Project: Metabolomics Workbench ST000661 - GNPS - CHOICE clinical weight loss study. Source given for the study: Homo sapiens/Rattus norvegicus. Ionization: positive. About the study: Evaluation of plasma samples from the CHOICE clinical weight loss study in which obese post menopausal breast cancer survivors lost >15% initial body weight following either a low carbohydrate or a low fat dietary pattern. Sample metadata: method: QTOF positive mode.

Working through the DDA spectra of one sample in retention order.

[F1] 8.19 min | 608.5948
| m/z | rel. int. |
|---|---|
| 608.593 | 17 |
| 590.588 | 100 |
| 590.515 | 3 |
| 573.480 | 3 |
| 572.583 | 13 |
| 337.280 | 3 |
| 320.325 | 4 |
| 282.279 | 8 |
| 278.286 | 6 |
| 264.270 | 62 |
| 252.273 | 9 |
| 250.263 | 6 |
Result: Lipid: Cer 18:1;O2/21:0 (C39H77NO3, [M+H]+). Double-bond positions are not determined.
Assigned peaks: 264.270: C18H34N+; 278.286: C19H36N+; 282.279: C18H36NO+; 590.588: C39H76NO2+; 608.593: precursor

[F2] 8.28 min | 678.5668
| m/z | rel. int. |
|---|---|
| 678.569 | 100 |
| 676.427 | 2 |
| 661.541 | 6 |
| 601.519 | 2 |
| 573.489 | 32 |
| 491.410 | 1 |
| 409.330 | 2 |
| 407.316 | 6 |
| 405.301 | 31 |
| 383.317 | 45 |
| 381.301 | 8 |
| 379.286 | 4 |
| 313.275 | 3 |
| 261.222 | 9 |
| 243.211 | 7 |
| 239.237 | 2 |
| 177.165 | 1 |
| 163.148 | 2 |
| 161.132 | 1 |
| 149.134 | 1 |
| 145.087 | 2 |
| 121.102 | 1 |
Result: Likely formula C41H72O6 ([M+NH4]+, ion C41H76NO6+). Likely class: Glycerolipids. (p = 0.97).
Assigned peaks: 145.087: C7H13O3+; 163.148: C12H19+; 243.211: C18H27+; 261.222: C18H29O+; 313.275: C19H37O3+; 379.286: C23H39O4+; 381.301: C23H41O4+; 383.317: C23H43O4+; 405.301: C25H41O4+; 407.316: C25H43O4+; 573.489: C37H65O4+; 601.519: C39H69O4+; 661.541: C41H73O6+; 678.569: precursor

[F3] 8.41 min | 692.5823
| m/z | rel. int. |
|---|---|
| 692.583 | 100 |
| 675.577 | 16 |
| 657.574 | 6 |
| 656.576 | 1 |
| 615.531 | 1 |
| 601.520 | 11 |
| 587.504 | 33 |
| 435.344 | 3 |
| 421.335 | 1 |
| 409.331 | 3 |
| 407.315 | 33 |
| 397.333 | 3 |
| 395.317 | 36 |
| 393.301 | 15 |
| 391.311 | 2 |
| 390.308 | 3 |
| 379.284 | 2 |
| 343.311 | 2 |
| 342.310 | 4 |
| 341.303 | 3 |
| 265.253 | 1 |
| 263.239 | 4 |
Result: The ion is C42H78NO6+. Likely class: Glycerolipids. (p = 0.92).
Assigned peaks: 263.239: C18H31O+; 379.284: C23H39O4+; 393.301: C24H41O4+; 395.317: C24H43O4+; 397.333: C24H45O4+; 407.315: C25H43O4+; 409.331: C25H45O4+; 587.504: C38H67O4+; 601.520: C39H69O4+; 657.574: C42H75NO4+•; 675.577: C42H77NO5+•; 692.583: precursor

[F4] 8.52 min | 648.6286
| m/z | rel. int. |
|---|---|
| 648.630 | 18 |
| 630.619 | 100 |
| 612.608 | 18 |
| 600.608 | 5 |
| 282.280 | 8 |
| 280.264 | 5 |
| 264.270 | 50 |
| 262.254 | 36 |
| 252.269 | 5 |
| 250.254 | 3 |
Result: Fragments are those of a ceramide. Mass fits Cer 42:2;O2, C42H81NO3, as [M+H]+.
Assigned peaks: 252.269: C17H34N+; 262.254: C18H32N+; 264.270: C18H34N+; 280.264: C18H34NO+; 282.280: C18H36NO+; 600.608: C41H78NO+; 612.608: C42H78NO+; 630.619: C42H80NO2+; 648.630: precursor

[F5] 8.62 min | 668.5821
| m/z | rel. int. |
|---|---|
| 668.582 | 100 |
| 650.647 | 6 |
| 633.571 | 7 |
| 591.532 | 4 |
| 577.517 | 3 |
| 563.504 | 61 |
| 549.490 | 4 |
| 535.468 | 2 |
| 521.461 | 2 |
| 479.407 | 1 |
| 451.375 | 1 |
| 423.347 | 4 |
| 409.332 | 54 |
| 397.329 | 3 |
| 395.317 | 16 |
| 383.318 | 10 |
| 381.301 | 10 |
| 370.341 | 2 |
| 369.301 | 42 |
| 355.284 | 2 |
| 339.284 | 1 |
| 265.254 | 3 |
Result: triacylglycerol; TG 37:1; C40H74O6; [M+NH4]+. Only the total of carbons and double bonds is known.
Assigned peaks: 265.254: C18H33O+; 369.301: C22H41O4+; 381.301: C23H41O4+; 383.318: C23H43O4+; 395.317: C24H43O4+; 409.332: C25H45O4+; 423.347: C26H47O4+; 549.490: C35H65O4+; 563.504: C36H67O4+; 577.517: C37H69O4+; 633.571: C40H75NO4+•; 668.582: precursor

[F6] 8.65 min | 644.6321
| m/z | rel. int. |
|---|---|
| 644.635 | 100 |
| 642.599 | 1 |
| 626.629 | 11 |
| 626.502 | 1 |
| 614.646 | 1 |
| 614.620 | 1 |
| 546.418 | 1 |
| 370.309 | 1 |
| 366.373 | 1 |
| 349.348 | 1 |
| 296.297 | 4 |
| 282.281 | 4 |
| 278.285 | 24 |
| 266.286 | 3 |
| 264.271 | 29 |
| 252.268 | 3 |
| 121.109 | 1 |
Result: Level 3: Cer 43:2;O2 | C43H83NO3 | [M+H-H2O]+. Only the total of carbons and double bonds is known.
Assigned peaks: 252.268: C17H34N+; 264.271: C18H34N+; 266.286: C18H36N+; 278.285: C19H36N+; 282.281: C18H36NO+; 296.297: C19H38NO+; 349.348: C24H45O+; 626.629: C43H80NO+; 644.635: precursor

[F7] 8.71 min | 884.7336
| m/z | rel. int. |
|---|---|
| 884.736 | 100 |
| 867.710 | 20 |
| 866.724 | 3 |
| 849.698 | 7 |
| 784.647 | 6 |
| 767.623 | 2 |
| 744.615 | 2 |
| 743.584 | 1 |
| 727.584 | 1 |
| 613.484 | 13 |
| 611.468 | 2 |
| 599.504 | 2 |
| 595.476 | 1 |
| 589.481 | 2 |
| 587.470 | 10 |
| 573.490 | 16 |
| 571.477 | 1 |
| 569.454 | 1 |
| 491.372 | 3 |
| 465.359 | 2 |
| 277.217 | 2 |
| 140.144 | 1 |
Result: The ion is C55H98NO7+. Likely class: Glycerolipids. (p = 0.98).
Assigned peaks: 277.217: C18H29O2+; 465.359: C28H49O5+; 491.372: C30H51O5+; 573.490: C37H65O4+; 587.470: C37H63O5+; 589.481: C37H65O5+; 595.476: C39H63O4+; 599.504: C39H67O4+; 611.468: C39H63O5+; 613.484: C39H65O5+; 744.615: C46H82NO6+; 767.623: C49H83O6+; 784.647: C49H86NO6+; 849.698: C55H93O6+; 866.724: C55H96NO6+; 867.710: C55H95O7+; 884.736: precursor

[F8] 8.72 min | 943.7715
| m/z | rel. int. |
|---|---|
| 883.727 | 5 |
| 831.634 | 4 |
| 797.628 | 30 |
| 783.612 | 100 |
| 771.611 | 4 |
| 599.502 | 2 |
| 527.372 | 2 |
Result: The ion is C57H103N2O8+. This ion alone may not settle the call. (p = 0.95).
Assigned peaks: 771.611: C48H83O7+; 783.612: C49H83O7+; 797.628: C50H85O7+
